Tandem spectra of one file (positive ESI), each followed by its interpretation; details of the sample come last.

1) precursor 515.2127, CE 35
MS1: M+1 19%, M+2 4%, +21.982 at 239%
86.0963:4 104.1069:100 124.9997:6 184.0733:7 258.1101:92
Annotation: The ion is C16H41N2O12P2+. Likely class: Glycerophospholipids. (p = 0.95). RT = 11.8 min.
Fragment ions: 258.1101: C8H21NO6P+; 184.0733: C5H15NO4P+; 124.9997: C2H6O4P+; 104.1069: C5H14NO+; 86.0963: C5H12N+

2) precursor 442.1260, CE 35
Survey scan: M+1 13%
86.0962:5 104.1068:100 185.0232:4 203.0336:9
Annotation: Unknown. RT = 11.9 min

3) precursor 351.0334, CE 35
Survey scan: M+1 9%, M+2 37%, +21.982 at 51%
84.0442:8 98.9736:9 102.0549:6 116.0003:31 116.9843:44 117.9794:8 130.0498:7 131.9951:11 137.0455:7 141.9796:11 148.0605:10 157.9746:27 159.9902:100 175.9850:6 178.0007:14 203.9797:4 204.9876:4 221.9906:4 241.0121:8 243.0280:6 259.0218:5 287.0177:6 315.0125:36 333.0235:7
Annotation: Level 4: C9H11N4O9P | [M+H]+. RT = 12.4 min.
Fragment ions: 315.0125: C9H8N4O7P+; 287.0177: C8H8N4O6P+; 259.0218: C7H8N4O5P+; 243.0280: C7H8N4O4P+; 241.0121: C7H6N4O4P+; 221.9906: C4H5N3O6P+; 203.9797: C4H3N3O5P+; 178.0007: C3H5N3O4P+; 175.9850: C3H3N3O4P+; 159.9902: C3H3N3O3P+; 157.9746: C3HN3O3P+; 148.0605: C5H10NO4+; 137.0455: C5H5N4O+; 130.0498: C5H8NO3+; 102.0549: C4H8NO2+; 84.0442: C4H6NO+

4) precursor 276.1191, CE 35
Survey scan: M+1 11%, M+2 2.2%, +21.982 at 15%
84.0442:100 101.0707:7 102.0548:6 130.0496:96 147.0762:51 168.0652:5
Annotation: The ion is C10H18N3O6+. Likely class: Carboxylic acids and derivatives. (p = 1.00). RT = 12.7 min.
Fragment ions: 168.0652: C8H10NO3+; 147.0762: C5H11N2O3+; 130.0496: C5H8NO3+; 102.0548: C4H8NO2+; 101.0707: C4H9N2O+; 84.0442: C4H6NO+

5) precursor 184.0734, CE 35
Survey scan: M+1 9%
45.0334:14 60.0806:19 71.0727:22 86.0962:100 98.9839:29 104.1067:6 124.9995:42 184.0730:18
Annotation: The ion is C5H15NO4P+. (p = 1.00). RT = 11.8 min.
Fragment ions: 184.0730: C5H15NO4P+ precursor; 124.9995: C2H6O4P+; 104.1067: C5H14NO+; 98.9839: H4O4P+; 86.0962: C5H12N+; 60.0806: C3H10N+; 45.0334: C2H5O+

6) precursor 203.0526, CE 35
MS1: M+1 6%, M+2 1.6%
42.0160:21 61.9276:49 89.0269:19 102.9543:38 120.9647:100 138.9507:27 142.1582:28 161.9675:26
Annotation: Unknown. RT = 11.9 min

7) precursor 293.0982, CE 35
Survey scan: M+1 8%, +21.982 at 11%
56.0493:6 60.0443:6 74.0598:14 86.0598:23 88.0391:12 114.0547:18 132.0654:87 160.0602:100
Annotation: [M+H]+ of EDTA (C10H16N2O8); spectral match. O=C(O)CN(CCN(CC(=O)O)CC(=O)O)CC(=O)O Regioisomers cannot be ruled out by MS2. Compound class: Organic acids and derivatives > Carboxylic acids and derivatives. RT = 12.5 min.
Fragment ions: 160.0602: C6H10NO4+; 132.0654: C5H10NO3+; 114.0547: C5H8NO2+; 88.0391: C3H6NO2+; 86.0598: C4H8NO+; 74.0598: C3H8NO+; 60.0443: C2H6NO+; 56.0493: C3H6N+

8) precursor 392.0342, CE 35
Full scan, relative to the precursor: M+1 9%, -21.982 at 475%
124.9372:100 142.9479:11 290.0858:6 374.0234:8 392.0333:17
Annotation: No confident match or formula. RT = 12.4 min

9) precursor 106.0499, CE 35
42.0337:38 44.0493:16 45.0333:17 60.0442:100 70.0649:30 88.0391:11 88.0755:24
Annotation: Formula C3H7NO3, ion [M+H]+. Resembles SERINE (NC(CO)C(=O)O) but not peak for peak; possibly an isomer. Belongs to Organic acids and derivatives / Carboxylic acids and derivatives. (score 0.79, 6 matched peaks). RT = 11.9 min.
Fragment ions: 88.0391: C3H6NO2+; 60.0442: C2H6NO+; 44.0493: C2H6N+; 42.0337: C2H4N+

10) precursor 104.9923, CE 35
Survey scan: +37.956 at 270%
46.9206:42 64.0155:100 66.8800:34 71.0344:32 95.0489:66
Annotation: No confident match or formula. RT = 12.5 min

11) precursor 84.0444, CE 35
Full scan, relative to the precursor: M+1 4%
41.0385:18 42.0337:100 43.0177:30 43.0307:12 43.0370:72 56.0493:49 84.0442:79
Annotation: The ion is C4H6NO+. Possibly formed in the source. (p = 0.97). RT = 11.9 min.
Fragment ions: 84.0442: C4H6NO+ precursor; 56.0493: C3H6N+; 43.0177: C2H3O+; 42.0337: C2H4N+; 41.0385: C3H5+

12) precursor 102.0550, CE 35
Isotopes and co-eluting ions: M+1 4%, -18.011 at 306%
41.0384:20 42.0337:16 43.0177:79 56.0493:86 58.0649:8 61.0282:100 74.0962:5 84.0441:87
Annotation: The ion is C4H8NO2+. Possibly formed in the source. (p = 1.00). RT = 12.4 min.
Fragment ions: 84.0441: C4H6NO+; 61.0282: C2H5O2+; 58.0649: C3H8N+; 56.0493: C3H6N+; 43.0177: C2H3O+; 42.0337: C2H4N+; 41.0384: C3H5+

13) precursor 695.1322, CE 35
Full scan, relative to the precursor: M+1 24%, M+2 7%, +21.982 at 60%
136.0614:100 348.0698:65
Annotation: The ion is C20H29N10O14P2+. Likely class: Purine nucleotides. (p = 0.99). RT = 12.2 min.
Fragment ions: 136.0614: C5H6N5+

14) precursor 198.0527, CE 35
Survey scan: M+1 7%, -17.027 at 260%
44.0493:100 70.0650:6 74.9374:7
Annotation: The ion is C5H13NO5P+. This ion alone may not settle the call. (p = 0.93). RT = 12.0 min.
Fragment ions: 70.0650: C4H8N+; 44.0493: C2H6N+

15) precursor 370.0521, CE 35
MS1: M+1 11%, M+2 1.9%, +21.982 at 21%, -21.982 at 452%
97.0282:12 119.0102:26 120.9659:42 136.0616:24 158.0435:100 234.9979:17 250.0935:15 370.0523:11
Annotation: C10H14N5O7P, seen as [M+Na]+. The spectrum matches adenosine 5'-monophosphate, Nc1ncnc2c1ncn2C1OC(COP(=O)(O)O)C(O)C1O (MSI level 2). Belongs to Purine nucleotides. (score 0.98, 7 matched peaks). RT = 12.3 min.
Fragment ions: 370.0523: C10H14N5NaO7P+ precursor; 136.0616: C5H6N5+ protonated adenine; 119.0102: C5H4NaO2+; 97.0282: C5H5O2+

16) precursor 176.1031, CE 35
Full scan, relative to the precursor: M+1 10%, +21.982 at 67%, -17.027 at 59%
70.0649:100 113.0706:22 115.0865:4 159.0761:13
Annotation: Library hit: Citrulline; C6H13N3O3; [M+H]+; NC(=O)NCCCC(N)C(=O)O. Belongs to Organic acids and derivatives / Carboxylic acids and derivatives. RT = 12.1 min.
Fragment ions: 159.0761: C6H11N2O3+; 115.0865: C5H11N2O+; 113.0706: C5H9N2O+; 70.0649: C4H8N+

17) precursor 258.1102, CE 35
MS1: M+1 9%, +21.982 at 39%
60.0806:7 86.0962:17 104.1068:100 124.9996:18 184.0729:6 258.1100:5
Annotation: Not annotated. RT = 12.0 min

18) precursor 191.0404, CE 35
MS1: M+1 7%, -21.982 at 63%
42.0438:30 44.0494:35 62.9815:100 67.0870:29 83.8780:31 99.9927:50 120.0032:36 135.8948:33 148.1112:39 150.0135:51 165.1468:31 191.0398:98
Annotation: No confident match or formula. RT = 12.0 min

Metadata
Species: Homo sapiens
Acquired on: Thermo Orbitrap Fusion Lumos Tribrid
Study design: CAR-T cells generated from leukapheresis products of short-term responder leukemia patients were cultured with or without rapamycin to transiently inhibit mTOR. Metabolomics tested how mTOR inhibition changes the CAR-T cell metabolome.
Material: CAR-T cells
Treatment: rapamycin (mTOR inhibitor)
Method: HILIC positive mode
Health: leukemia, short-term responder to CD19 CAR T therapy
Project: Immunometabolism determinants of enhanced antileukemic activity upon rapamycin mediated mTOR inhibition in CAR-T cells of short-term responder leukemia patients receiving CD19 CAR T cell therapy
